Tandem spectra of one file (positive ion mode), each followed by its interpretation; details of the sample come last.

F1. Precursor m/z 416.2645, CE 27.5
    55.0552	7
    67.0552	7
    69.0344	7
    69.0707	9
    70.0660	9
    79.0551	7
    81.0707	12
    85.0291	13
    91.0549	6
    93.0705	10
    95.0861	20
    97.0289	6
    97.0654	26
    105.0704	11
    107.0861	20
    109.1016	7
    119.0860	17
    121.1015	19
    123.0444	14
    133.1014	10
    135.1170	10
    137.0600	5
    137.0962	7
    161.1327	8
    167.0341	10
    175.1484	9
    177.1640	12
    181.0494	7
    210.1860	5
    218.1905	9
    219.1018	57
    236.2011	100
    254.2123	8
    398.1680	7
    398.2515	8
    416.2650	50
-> Tentative composition C21H38NO7+.
Annotated peaks: 55.0552 = C4H7+ | 67.0552 = C5H7+ | 69.0344 = C4H5O+ | 69.0707 = C5H9+ | 70.0660 = C4H8N+ | 79.0551 = C6H7+ | 81.0707 = C6H9+ | 85.0291 = C4H5O2+ | 91.0549 = C7H7+ | 93.0705 = C7H9+ | 95.0861 = C7H11+ | 97.0289 = C5H5O2+ | 97.0654 = C6H9O+ | 105.0704 = C8H9+ | 107.0861 = C8H11+ | 109.1016 = C8H13+ | 119.0860 = C9H11+ | 121.1015 = C9H13+ | 123.0444 = C7H7O2+ | 133.1014 = C10H13+ | 135.1170 = C10H15+ | 137.0600 = C8H9O2+ | 137.0962 = C9H13O+ | 161.1327 = C12H17+ | 167.0341 = C8H7O4+ | 175.1484 = C13H19+ | 177.1640 = C13H21+ | 181.0494 = C9H9O4+ | 210.1860 = C13H24NO+ | 218.1905 = C15H24N+ | 219.1018 = C13H15O3+ | 236.2011 = C15H26NO+ | 254.2123 = C15H28NO2+ | 416.2650 = precursor
Ranked candidates for C21H37NO7 [M+H]+: CC1C(OC2OC(CO)C(O)C(O)C2O)C(C)(O)C2CCNCCC=C2C1(C)C: 0.11 | something else: 0.89

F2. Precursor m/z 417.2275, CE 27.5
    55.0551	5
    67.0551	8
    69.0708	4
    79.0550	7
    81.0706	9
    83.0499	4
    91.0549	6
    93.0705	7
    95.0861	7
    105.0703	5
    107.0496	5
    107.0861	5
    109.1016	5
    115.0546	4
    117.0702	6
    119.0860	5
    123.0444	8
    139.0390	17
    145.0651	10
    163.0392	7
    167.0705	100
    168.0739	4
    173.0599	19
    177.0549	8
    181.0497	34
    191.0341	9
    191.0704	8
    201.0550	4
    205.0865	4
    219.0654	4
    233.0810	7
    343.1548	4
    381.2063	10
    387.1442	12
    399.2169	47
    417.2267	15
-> Ion formula C24H33O6+; adduct and structure open.
Annotated peaks: 55.0551 = C4H7+ | 67.0551 = C5H7+ | 69.0708 = C5H9+ | 79.0550 = C6H7+ | 81.0706 = C6H9+ | 83.0499 = C5H7O+ | 91.0549 = C7H7+ | 93.0705 = C7H9+ | 95.0861 = C7H11+ | 105.0703 = C8H9+ | 107.0496 = C7H7O+ | 107.0861 = C8H11+ | 109.1016 = C8H13+ | 117.0702 = C9H9+ | 119.0860 = C9H11+ | 123.0444 = C7H7O2+ | 139.0390 = C7H7O3+ | 145.0651 = C10H9O+ | 163.0392 = C9H7O3+ | 167.0705 = C9H11O3+ | 173.0599 = C11H9O2+ | 177.0549 = C10H9O3+ | 181.0497 = C9H9O4+ | 191.0341 = C10H7O4+ | 191.0704 = C11H11O3+ | 201.0550 = C12H9O3+ | 233.0810 = C13H13O4+ | 343.1548 = C20H23O5+ | 381.2063 = C24H29O4+ | 399.2169 = C24H31O5+ | 417.2267 = precursor

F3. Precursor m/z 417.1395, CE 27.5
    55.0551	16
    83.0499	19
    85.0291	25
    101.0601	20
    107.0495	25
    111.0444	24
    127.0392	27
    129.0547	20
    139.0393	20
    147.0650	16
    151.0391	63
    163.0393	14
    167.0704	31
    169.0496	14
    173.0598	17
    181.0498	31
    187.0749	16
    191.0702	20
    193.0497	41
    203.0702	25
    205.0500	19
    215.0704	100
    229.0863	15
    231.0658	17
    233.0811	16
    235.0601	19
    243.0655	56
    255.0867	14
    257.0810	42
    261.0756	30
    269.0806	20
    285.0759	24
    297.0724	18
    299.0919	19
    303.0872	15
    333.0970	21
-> Ion C18H25O11+, likely [M+H]+ of C18H24O11; structure open.
Annotated peaks: 55.0551 = C4H7+ | 83.0499 = C5H7O+ | 85.0291 = C4H5O2+ | 101.0601 = C5H9O2+ | 107.0495 = C7H7O+ | 111.0444 = C6H7O2+ | 127.0392 = C6H7O3+ | 129.0547 = C6H9O3+ | 139.0393 = C7H7O3+ | 147.0650 = C6H11O4+ | 151.0391 = C8H7O3+ | 163.0393 = C9H7O3+ | 167.0704 = C9H11O3+ | 169.0496 = C8H9O4+ | 173.0598 = C11H9O2+ | 181.0498 = C9H9O4+ | 187.0749 = C12H11O2+ | 191.0702 = C11H11O3+ | 193.0497 = C10H9O4+ | 203.0702 = C12H11O3+ | 205.0500 = C11H9O4+ | 215.0704 = C13H11O3+ | 229.0863 = C14H13O3+ | 233.0811 = C13H13O4+ | 235.0601 = C12H11O5+ | 255.0867 = C12H15O6+ | 257.0810 = C15H13O4+ | 269.0806 = C16H13O4+ | 285.0759 = C16H13O5+ | 299.0919 = C17H15O5+ | 303.0872 = C16H15O6+ | 333.0970 = C17H17O7+

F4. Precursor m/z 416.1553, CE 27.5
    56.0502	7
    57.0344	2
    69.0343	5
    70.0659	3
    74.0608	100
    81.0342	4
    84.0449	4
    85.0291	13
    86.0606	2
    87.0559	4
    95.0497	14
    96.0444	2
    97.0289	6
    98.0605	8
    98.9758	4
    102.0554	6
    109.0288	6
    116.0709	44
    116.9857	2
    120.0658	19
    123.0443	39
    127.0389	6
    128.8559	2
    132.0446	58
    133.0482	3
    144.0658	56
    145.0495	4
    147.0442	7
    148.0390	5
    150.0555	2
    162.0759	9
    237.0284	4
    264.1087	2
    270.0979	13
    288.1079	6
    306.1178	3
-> Ion C18H26NO10+, likely [M+H]+ of C18H25NO10; structure open.
Annotated peaks: 56.0502 = C3H6N+ | 69.0343 = C4H5O+ | 74.0608 = C3H8NO+ | 85.0291 = C4H5O2+ | 95.0497 = C6H7O+ | 97.0289 = C5H5O2+ | 98.0605 = C5H8NO+ | 102.0554 = C4H8NO2+ | 109.0288 = C6H5O2+ | 116.0709 = C5H10NO2+ | 120.0658 = C4H10NO3+ | 123.0443 = C7H7O2+ | 127.0389 = C6H7O3+ | 132.0446 = C8H6NO+ | 144.0658 = C6H10NO3+ | 147.0442 = C9H7O2+ | 148.0390 = C8H6NO2+ | 162.0759 = C6H12NO4+ | 270.0979 = C12H16NO6+ | 288.1079 = C12H18NO7+

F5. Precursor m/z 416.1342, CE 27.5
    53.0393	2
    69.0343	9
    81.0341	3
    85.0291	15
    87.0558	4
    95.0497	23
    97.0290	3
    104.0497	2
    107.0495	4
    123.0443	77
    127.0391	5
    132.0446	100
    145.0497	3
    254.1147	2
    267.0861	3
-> The ion is best explained as C21H22NO8+.
Annotated peaks: 69.0343 = C4H5O+ | 85.0291 = C4H5O2+ | 95.0497 = C6H7O+ | 123.0443 = C7H7O2+ | 127.0391 = C6H7O3+ | 132.0446 = C8H6NO+

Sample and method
Organism listed for the study: Macadamia ternifolia
Acquired on: Q Exactive
Dataset: Reference metabolome of Macadamia ternifolia, several tissues, redundant spectra removed
